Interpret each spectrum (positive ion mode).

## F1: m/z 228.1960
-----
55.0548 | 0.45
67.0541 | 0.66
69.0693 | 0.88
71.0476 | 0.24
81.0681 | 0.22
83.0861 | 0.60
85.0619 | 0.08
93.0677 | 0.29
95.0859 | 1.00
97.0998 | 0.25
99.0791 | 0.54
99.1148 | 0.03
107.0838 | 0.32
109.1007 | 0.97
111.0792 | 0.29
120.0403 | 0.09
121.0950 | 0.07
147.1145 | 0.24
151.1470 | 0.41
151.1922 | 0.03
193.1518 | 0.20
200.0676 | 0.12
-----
Ion formula C13H26NO2+; adduct and structure open. (p = 0.99). Eluted at 18.7 min.
Peaks:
  55.0548 C4H7+ (C9H19NO2 lost)
  67.0541 C5H7+ (C8H19NO2 lost)
  69.0693 C5H9+ (C8H17NO2 lost)
  83.0861 C6H11+ (C7H15NO2 lost)
  95.0859 C7H11+ (C6H15NO2 lost)
  109.1007 C8H13+ (C5H13NO2 lost)

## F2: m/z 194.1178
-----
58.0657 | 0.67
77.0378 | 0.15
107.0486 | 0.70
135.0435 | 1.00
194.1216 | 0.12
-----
Ion formula C11H16NO2+; adduct and structure open. (p = 1.00). Eluted at 18.7 min.
Peaks:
  58.0657 C3H8N+ (C8H8O2 lost)
  77.0378 C6H5+ (C5H11NO2 lost)
  107.0486 C7H7O+ (C4H9NO lost)
  135.0435 C8H7O2+ (C3H9N lost)

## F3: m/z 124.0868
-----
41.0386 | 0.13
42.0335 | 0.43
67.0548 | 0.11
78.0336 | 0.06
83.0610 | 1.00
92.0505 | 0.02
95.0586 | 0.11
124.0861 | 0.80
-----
Ion formula C6H10N3+; adduct and structure open. (p = 0.99). Eluted at 18.9 min.
Peaks:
  41.0386 C3H5+ (C3H5N3 lost)
  42.0335 C2H4N+ (C4H6N2 lost)
  67.0548 C5H7+ (CH3N3 lost)
  78.0336 C5H4N+ (CH6N2 lost)
  83.0610 C4H7N2+ (C2H3N lost)
  124.0861 C6H10N3+ (precursor)

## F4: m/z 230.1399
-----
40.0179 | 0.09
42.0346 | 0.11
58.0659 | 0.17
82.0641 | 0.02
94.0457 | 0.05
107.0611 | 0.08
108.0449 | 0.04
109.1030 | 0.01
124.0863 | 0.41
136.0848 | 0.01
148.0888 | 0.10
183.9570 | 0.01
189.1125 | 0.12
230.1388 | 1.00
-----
Ion formula C12H16N5+; adduct and structure open. Likely class: Diazines. (p = 0.94). Eluted at 19.0 min.
Peaks:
  40.0179 C2H2N+ (C10H14N4 lost)
  42.0346 C2H4N+ (C10H12N4 lost)
  58.0659 C3H8N+ (C9H8N4 lost)
  82.0641 C5H8N+ (C7H8N4 lost)
  107.0611 C6H7N2+ (C6H9N3 lost)
  124.0863 C6H10N3+ (C6H6N2 lost)
  189.1125 C10H13N4+ (C2H3N lost)
  230.1388 C12H16N5+ (precursor)

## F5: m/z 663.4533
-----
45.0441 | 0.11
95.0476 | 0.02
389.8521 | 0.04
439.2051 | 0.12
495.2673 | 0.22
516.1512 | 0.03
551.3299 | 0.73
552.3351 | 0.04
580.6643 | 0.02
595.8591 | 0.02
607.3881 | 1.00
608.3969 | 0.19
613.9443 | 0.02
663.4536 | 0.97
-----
Level 3: C42H63O4P | [M+H]+ | Tris(2,4-di-tert-butylphenyl)phosphate or isomer | c1(OP(=O)(Oc2ccc(C(C)(C)C)cc2C(C)(C)C)Oc2ccc(C(C)(C)C)cc2C(C)(C)C)ccc(C(C)(C)C)cc1C(C)(C)C. Belongs to Organic phosphoric acids and derivatives. Eluted at 19.0 min.
Peaks:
  439.2051 C26H32O4P+
  495.2673 C30H40O4P+ (C12H24 lost)
  551.3299 C34H48O4P+ (C8H16 lost)
  607.3881 C38H56O4P+ (C4H8 lost)
  608.3969 C38H57O4P+•
  663.4536 C42H64O4P+ (precursor)

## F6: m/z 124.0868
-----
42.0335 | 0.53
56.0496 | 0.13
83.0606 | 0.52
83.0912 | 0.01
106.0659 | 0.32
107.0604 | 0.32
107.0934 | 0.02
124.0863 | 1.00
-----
Ion formula C6H10N3+; adduct and structure open. May be an in-source fragment. (p = 1.00). Eluted at 19.0 min.
Peaks:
  42.0335 C2H4N+ (C4H6N2 lost)
  56.0496 C3H6N+ (C3H4N2 lost)
  83.0606 C4H7N2+ (C2H3N lost)
  107.0604 C6H7N2+ (NH3 lost)
  124.0863 C6H10N3+ (precursor)

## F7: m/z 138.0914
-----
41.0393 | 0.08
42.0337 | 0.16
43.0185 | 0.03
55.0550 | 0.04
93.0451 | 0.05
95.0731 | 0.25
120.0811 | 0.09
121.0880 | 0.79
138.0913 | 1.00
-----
Ion C8H12NO+, likely [M+H]+ of C8H11NO; structure open. (p = 0.72). Eluted at 19.1 min.
Peaks:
  41.0393 C3H5+ (C5H7NO lost)
  42.0337 C2H4N+ (C6H8O lost)
  43.0185 C2H3O+ (C6H9N lost)
  55.0550 C4H7+ (C4H5NO lost)
  120.0811 C8H10N+ (H2O lost)
  121.0880 C8H11N+•
  138.0913 C8H12NO+ (precursor)
Candidates, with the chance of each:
  2,4,6-Trimethylpyridine 1-oxide, Cc1cc(C)[n+]([O-])c(C)c1 as [M+H]+, p=13%
  1-hydroxy-2,4,5-trimethylpyridin-1-ium, Cc1cc(C)[n+](O)cc1C as [M]+, p=13%
  1-hydroxy-2,3,6-trimethylpyridin-1-ium, Cc1ccc(C)[n+](O)c1C as [M]+, p=9%
  1-hydroxy-2,3,4-trimethylpyridin-1-ium, Cc1cc[n+](O)c(C)c1C as [M]+, p=7%
  2,3,5-trimethyl-1-oxidopyridin-1-ium, Cc1cc(C)c(C)[n+]([O-])c1 as [M+H]+, p=4%
  not listed, p=54%

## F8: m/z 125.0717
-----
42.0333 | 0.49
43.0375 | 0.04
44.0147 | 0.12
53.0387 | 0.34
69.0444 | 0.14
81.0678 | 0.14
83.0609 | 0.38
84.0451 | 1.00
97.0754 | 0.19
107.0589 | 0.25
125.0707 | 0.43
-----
Ion formula C6H9N2O+; adduct and structure open. (p = 0.92). Eluted at 19.2 min.
Peaks:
  42.0333 C2H4N+ (C4H5NO lost)
  53.0387 C4H5+ (C2H4N2O lost)
  69.0444 C3H5N2+ (C3H4O lost)
  83.0609 C4H7N2+ (C2H2O lost)
  84.0451 C4H6NO+ (C2H3N lost)
  97.0754 C5H9N2+ (CO lost)
  125.0707 C6H9N2O+ (precursor)

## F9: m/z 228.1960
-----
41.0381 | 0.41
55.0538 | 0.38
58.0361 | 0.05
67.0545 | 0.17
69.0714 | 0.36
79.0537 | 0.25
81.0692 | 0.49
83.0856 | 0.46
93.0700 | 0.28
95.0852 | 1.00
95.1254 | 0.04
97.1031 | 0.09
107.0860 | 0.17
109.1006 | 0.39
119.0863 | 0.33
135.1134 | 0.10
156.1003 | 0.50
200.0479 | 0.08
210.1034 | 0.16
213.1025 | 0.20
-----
Ion formula C13H26NO2+; adduct and structure open. (p = 1.00). Eluted at 19.3 min.
Peaks:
  41.0381 C3H5+ (C10H21NO2 lost)
  55.0538 C4H7+ (C9H19NO2 lost)
  67.0545 C5H7+ (C8H19NO2 lost)
  79.0537 C6H7+ (C7H19NO2 lost)
  81.0692 C6H9+ (C7H17NO2 lost)
  83.0856 C6H11+ (C7H15NO2 lost)
  93.0700 C7H9+ (C6H17NO2 lost)
  95.0852 C7H11+ (C6H15NO2 lost)
  107.0860 C8H11+ (C5H15NO2 lost)
  109.1006 C8H13+ (C5H13NO2 lost)
  119.0863 C9H11+ (C4H15NO2 lost)

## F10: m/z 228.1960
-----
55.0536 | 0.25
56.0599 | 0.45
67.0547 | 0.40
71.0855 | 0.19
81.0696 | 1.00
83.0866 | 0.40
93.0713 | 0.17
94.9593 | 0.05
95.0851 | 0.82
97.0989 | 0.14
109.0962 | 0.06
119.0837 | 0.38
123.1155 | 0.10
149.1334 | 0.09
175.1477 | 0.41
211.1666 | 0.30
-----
Ion formula C13H26NO2+; adduct and structure open. (p = 0.99). Eluted at 19.3 min.
Peaks:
  55.0536 C4H7+ (C9H19NO2 lost)
  67.0547 C5H7+ (C8H19NO2 lost)
  71.0855 C5H11+ (C8H15NO2 lost)
  81.0696 C6H9+ (C7H17NO2 lost)
  95.0851 C7H11+ (C6H15NO2 lost)
  175.1477 C13H19+ (2 H2O + NH3 lost)

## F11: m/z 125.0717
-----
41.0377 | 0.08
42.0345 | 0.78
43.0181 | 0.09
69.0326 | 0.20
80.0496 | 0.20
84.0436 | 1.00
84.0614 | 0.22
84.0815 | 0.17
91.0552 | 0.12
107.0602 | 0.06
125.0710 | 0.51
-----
Ion formula C6H9N2O+; adduct and structure open. (p = 0.91). Eluted at 19.3 min.
Peaks:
  41.0377 C3H5+ (C3H4N2O lost)
  42.0345 C2H4N+ (C4H5NO lost)
  43.0181 C2H3O+ (C4H6N2 lost)
  69.0326 C4H5O+ (C2H4N2 lost)
  80.0496 C5H6N+ (CH3NO lost)
  84.0436 C4H6NO+ (C2H3N lost)
  107.0602 C6H7N2+ (H2O lost)
  125.0710 C6H9N2O+ (precursor)

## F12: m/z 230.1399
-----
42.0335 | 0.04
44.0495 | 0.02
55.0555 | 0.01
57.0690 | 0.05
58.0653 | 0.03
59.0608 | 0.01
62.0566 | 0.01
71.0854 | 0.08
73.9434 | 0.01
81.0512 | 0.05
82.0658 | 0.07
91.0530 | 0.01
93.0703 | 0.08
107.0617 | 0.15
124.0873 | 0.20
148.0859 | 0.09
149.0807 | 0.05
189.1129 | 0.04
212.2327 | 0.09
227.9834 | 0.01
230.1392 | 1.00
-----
Ion formula C12H16N5+; adduct and structure open. Likely class: Diazines. (p = 0.94). Eluted at 19.5 min.
Peaks:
  42.0335 C2H4N+ (C10H12N4 lost)
  44.0495 C2H6N+ (C10H10N4 lost)
  57.0690 C4H9+ (C8H7N5 lost)
  58.0653 C3H8N+ (C9H8N4 lost)
  59.0608 C2H7N2+ (C10H9N3 lost)
  71.0854 C5H11+ (C7H5N5 lost)
  82.0658 C5H8N+ (C7H8N4 lost)
  93.0703 C7H9+ (C5H7N5 lost)
  124.0873 C6H10N3+ (C6H6N2 lost)
  148.0859 C8H10N3+ (C4H6N2 lost)
  189.1129 C10H13N4+ (C2H3N lost)
  230.1392 C12H16N5+ (precursor)

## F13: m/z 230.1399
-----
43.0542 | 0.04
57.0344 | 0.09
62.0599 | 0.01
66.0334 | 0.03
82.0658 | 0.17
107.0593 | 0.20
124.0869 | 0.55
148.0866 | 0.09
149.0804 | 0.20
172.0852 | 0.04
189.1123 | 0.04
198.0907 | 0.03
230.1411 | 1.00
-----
Ion formula C12H16N5+; adduct and structure open. Likely class: Diazines. (p = 0.94). Eluted at 19.5 min.
Peaks:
  43.0542 C3H7+ (C9H9N5 lost)
  66.0334 C4H4N+ (C8H12N4 lost)
  82.0658 C5H8N+ (C7H8N4 lost)
  124.0869 C6H10N3+ (C6H6N2 lost)
  148.0866 C8H10N3+ (C4H6N2 lost)
  230.1411 C12H16N5+ (precursor)

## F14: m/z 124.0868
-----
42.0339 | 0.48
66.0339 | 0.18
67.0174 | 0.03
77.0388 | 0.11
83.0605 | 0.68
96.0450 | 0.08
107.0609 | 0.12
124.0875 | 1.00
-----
Ion formula C6H10N3+; adduct and structure open. May be an in-source fragment. (p = 1.00). Eluted at 19.6 min.
Peaks:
  42.0339 C2H4N+ (C4H6N2 lost)
  66.0339 C4H4N+ (C2H6N2 lost)
  83.0605 C4H7N2+ (C2H3N lost)
  107.0609 C6H7N2+ (NH3 lost)
  124.0875 C6H10N3+ (precursor)

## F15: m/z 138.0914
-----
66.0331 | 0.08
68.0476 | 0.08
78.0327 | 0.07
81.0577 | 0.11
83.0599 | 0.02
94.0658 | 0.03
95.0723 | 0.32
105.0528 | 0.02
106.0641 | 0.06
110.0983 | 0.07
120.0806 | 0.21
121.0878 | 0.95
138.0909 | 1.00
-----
Ion C8H12NO+, likely [M+H]+ of C8H11NO; structure open. (p = 0.72). Eluted at 19.6 min.
Peaks:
  66.0331 C4H4N+ (C4H8O lost)
  120.0806 C8H10N+ (H2O lost)
  121.0878 C8H11N+•
  138.0909 C8H12NO+ (precursor)
Candidates, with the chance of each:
  2,4,6-Trimethylpyridine 1-oxide, Cc1cc(C)[n+]([O-])c(C)c1 as [M+H]+, p=13%
  1-hydroxy-2,4,5-trimethylpyridin-1-ium, Cc1cc(C)[n+](O)cc1C as [M]+, p=13%
  1-hydroxy-2,3,6-trimethylpyridin-1-ium, Cc1ccc(C)[n+](O)c1C as [M]+, p=9%
  1-hydroxy-2,3,4-trimethylpyridin-1-ium, Cc1cc[n+](O)c(C)c1C as [M]+, p=7%
  2,3,5-trimethyl-1-oxidopyridin-1-ium, Cc1cc(C)c(C)[n+]([O-])c1 as [M+H]+, p=4%
  not listed, p=54%

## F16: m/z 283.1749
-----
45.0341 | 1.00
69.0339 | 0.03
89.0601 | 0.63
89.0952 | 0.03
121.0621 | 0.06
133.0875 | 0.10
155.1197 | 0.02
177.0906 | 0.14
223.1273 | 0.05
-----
[M+H]+ of C12H26O7: Hexaethylene glycol, OCCOCCOCCOCCOCCOCCO, or an isomer much like it. Likely class: Organooxygen compounds. (p = 0.95). Eluted at 19.7 min.
Peaks:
  45.0341 C2H5O+
  89.0601 C4H9O2+ (C8H18O5 lost)
Candidates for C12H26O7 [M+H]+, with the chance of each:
  Hexaethylene glycol, OCCOCCOCCOCCOCCOCCO, p=48%
  not listed, p=52%

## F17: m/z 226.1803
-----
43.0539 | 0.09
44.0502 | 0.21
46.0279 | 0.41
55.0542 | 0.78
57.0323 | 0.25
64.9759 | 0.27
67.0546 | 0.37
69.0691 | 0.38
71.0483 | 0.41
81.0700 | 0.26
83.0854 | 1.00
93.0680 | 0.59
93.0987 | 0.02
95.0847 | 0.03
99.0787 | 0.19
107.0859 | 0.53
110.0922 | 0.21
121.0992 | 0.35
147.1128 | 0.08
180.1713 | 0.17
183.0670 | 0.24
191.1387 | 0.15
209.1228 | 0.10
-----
Ion formula C13H24NO2+; adduct and structure open. (p = 0.99). Eluted at 19.7 min.
Peaks:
  43.0539 C3H7+ (C10H17NO2 lost)
  44.0502 C2H6N+ (C11H18O2 lost)
  46.0279 CH4NO+ (C12H20O lost)
  55.0542 C4H7+ (C9H17NO2 lost)
  67.0546 C5H7+ (C8H17NO2 lost)
  69.0691 C5H9+ (C8H15NO2 lost)
  71.0483 C4H7O+ (C9H17NO lost)
  81.0700 C6H9+ (C7H15NO2 lost)
  83.0854 C6H11+ (C7H13NO2 lost)
  107.0859 C8H11+ (C5H13NO2 lost)

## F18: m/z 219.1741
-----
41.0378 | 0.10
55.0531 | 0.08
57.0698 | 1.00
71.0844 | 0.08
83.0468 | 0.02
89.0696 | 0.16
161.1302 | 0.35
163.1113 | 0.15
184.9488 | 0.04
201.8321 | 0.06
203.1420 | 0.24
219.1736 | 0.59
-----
Ion formula C15H23O+; adduct and structure open. (p = 1.00). Eluted at 19.7 min.
Peaks:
  41.0378 C3H5+ (C12H18O lost)
  57.0698 C4H9+ (C11H14O lost)
  163.1113 C11H15O+ (C4H8 lost)
  203.1420 C14H19O+ (CH4 lost)
  219.1736 C15H23O+ (precursor)
Candidates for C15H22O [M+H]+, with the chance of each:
  C=C1C=C(C(C)(C)C)C(=O)C(C(C)(C)C)=C1, p=8%
  3,5-Di-tert-butylbenzaldehyde, CC(C)(C)c1cc(C=O)cc(C(C)(C)C)c1, p=5%
  not listed, p=87%

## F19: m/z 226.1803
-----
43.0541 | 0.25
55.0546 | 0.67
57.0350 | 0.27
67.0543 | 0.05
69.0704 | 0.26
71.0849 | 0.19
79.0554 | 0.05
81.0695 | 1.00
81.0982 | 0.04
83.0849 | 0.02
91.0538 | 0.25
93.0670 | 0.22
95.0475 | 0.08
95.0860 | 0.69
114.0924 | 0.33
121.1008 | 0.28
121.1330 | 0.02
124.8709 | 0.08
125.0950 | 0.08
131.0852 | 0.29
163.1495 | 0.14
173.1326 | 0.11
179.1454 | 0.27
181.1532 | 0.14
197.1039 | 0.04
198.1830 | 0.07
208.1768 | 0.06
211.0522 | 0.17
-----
Ion formula C13H24NO2+; adduct and structure open. (p = 0.94). Eluted at 19.8 min.
Peaks:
  43.0541 C3H7+ (C10H17NO2 lost)
  55.0546 C4H7+ (C9H17NO2 lost)
  67.0543 C5H7+ (C8H17NO2 lost)
  69.0704 C5H9+ (C8H15NO2 lost)
  71.0849 C5H11+ (C8H13NO2 lost)
  81.0695 C6H9+ (C7H15NO2 lost)
  91.0538 C7H7+ (C6H17NO2 lost)
  95.0860 C7H11+ (C6H13NO2 lost)
  121.1008 C9H13+ (C4H11NO2 lost)
  131.0852 C10H11+ (C3H13NO2 lost)
  173.1326 C13H17+ (2 H2O + NH3 lost)

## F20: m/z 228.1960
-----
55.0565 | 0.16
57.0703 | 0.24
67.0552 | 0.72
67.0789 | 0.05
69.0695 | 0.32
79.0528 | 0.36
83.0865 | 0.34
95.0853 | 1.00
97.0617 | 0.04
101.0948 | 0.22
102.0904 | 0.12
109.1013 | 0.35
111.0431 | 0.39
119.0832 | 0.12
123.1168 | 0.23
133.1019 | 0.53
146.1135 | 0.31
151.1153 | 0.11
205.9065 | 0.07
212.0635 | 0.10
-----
Ion formula C13H26NO2+; adduct and structure open. (p = 0.99). Eluted at 19.8 min.
Peaks:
  57.0703 C4H9+ (C9H17NO2 lost)
  67.0552 C5H7+ (C8H19NO2 lost)
  69.0695 C5H9+ (C8H17NO2 lost)
  95.0853 C7H11+ (C6H15NO2 lost)
  102.0904 C5H12NO+ (C8H14O lost)
  109.1013 C8H13+ (C5H13NO2 lost)
  111.0431 C6H7O2+ (C7H19N lost)
  123.1168 C9H15+ (C4H11NO2 lost)
  133.1019 C10H13+ (C3H13NO2 lost)

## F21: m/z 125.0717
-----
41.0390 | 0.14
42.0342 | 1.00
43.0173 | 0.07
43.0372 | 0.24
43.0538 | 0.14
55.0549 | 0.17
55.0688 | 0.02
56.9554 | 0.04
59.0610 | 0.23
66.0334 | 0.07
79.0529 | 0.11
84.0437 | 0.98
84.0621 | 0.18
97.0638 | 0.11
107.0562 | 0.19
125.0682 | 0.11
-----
Ion formula C6H9N2O+; adduct and structure open. (p = 0.91). Eluted at 19.9 min.
Peaks:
  41.0390 C3H5+ (C3H4N2O lost)
  42.0342 C2H4N+ (C4H5NO lost)
  43.0173 C2H3O+ (C4H6N2 lost)
  43.0538 C3H7+ (C3H2N2O lost)
  55.0549 C4H7+ (C2H2N2O lost)
  59.0610 C2H7N2+ (C4H2O lost)
  66.0334 C4H4N+ (C2H5NO lost)
  84.0437 C4H6NO+ (C2H3N lost)

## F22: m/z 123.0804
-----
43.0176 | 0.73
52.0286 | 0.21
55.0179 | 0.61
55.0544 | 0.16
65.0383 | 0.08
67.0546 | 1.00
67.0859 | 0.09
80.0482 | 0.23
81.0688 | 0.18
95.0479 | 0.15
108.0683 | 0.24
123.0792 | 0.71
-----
Ion formula C8H11O+; adduct and structure open. (p = 0.97). Eluted at 19.9 min.
Peaks:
  43.0176 C2H3O+ (C6H8 lost)
  55.0179 C3H3O+ (C5H8 lost)
  55.0544 C4H7+ (C4H4O lost)
  65.0383 C5H5+ (C3H6O lost)
  67.0546 C5H7+ (C3H4O lost)
  123.0792 C8H11O+ (precursor)
Candidates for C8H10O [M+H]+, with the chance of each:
  cyclooct-4-yn-1-one, O=C1CCC#CCCC1, p=6%
  octa-1,5,7-trien-3-one, C=CC=CCC(=O)C=C, p=4%
  not listed, p=90%

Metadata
Organism: Homo sapiens
Instrument: 6545 Q-TOF LC/MS
Dose: 2 uL injection
Project: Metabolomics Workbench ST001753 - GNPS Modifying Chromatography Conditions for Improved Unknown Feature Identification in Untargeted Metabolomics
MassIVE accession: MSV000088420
